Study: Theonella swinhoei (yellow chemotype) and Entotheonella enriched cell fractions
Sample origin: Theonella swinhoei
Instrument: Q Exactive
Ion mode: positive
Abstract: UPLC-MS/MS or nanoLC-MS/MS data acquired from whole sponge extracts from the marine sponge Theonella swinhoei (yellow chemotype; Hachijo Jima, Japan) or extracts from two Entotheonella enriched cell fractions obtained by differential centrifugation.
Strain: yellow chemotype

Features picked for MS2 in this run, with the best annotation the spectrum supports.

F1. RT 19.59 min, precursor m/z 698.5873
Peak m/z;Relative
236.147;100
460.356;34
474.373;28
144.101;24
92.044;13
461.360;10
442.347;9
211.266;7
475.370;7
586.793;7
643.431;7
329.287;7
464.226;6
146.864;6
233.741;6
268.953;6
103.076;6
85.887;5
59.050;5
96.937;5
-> DGTS or DGTA betaine lipid; DGTS 31:0; C41H79NO7; [M+H]+.

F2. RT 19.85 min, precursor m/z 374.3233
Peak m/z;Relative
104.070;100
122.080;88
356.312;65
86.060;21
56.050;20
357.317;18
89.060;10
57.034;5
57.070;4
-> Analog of Thr-C17:0 (CCCCCCCCCCCCCCCCC(=O)NC(C(=O)O)C(C)O); mass difference +2.0157, +H2. (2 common, 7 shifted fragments) Ion C21H44NO4+, neutral C21H43NO4. The link is tentative.

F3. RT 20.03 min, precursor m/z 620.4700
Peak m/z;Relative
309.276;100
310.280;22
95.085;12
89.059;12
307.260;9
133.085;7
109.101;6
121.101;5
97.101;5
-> C33H66NO9+; most likely C33H62O9 as [M+NH4]+. No structure assigned.
Structure candidates for C33H62O9 [M+NH4]+, most likely first: CCCCCCCCC=CCCCCCCCC(=O)OCCOCC(OCCO)C1CCC(OCCO)C1OCCO, p=11%; other, p=89%

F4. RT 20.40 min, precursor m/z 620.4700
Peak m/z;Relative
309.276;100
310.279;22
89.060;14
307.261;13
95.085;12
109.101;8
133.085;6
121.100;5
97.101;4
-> C33H66NO9+; most likely C33H62O9 as [M+NH4]+. No structure assigned.
Structure candidates for C33H62O9 [M+NH4]+, most likely first: CCCCCCCCC=CCCCCCCCC(=O)OCCOCC(OCCO)C1CCC(OCCO)C1OCCO, p=11%; other, p=89%

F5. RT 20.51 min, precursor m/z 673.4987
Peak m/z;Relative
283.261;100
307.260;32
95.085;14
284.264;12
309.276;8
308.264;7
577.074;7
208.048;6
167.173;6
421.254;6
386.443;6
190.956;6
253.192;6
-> Unknown.

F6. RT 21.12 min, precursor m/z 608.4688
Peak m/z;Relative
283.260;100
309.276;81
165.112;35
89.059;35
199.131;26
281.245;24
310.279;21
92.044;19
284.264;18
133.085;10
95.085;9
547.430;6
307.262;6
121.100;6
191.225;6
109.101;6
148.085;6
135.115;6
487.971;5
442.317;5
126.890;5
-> C32H66NO9+; most likely C32H62O9 as [M+NH4]+. No structure assigned.
Structure candidates for C32H62O9 [M+NH4]+, most likely first: CCCCCCCCC=CCCCCCCCC(=O)OCCOCCOCCOCCOCCOCCOCCO (in silico), p=19%; other, p=81%

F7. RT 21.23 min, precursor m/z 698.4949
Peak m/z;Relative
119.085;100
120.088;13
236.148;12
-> Level 3: DGTS 32:7 | C42H67NO7 | [M+H]+.

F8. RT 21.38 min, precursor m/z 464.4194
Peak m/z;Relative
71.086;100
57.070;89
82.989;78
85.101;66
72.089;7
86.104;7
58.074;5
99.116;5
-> The ion is C26H59NO3P+. Another ion of the same compound would help confirm this.

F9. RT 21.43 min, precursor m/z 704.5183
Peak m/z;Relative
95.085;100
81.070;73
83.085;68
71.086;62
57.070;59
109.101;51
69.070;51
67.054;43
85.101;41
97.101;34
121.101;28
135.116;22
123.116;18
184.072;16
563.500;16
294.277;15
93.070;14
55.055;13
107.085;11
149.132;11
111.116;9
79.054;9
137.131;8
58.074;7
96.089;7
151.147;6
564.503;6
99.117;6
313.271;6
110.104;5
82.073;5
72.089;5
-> The ion is C38H75NO8P+. Likely class: Glycerophospholipids.

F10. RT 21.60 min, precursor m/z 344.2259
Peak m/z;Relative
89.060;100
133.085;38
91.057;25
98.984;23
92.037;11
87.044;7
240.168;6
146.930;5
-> C14H30O8, seen as [M+NH4]+; assigned to heptaethylene glycol, OCCOCCOCCOCCOCCOCCOCCO.
Structure candidates for C14H30O8 [M+NH4]+, most likely first: heptaethylene glycol, OCCOCCOCCOCCOCCOCCOCCO, p=92%; other, p=8%

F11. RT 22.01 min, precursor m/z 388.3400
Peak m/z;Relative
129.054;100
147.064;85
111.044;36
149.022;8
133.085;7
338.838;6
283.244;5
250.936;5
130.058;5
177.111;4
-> Di(2-ethylhexyl) adipate, CCCCC(CC)COC(=O)CCCCC(=O)OCC(CC)CCCC or a close isomer (C22H42O4, [M+NH4]+). Likely class: Fatty Acyls.
Structure candidates for C22H42O4 [M+NH4]+, most likely first: Di(2-ethylhexyl) adipate, CCCCC(CC)COC(=O)CCCCC(=O)OCC(CC)CCCC, p=45%; other, p=55%
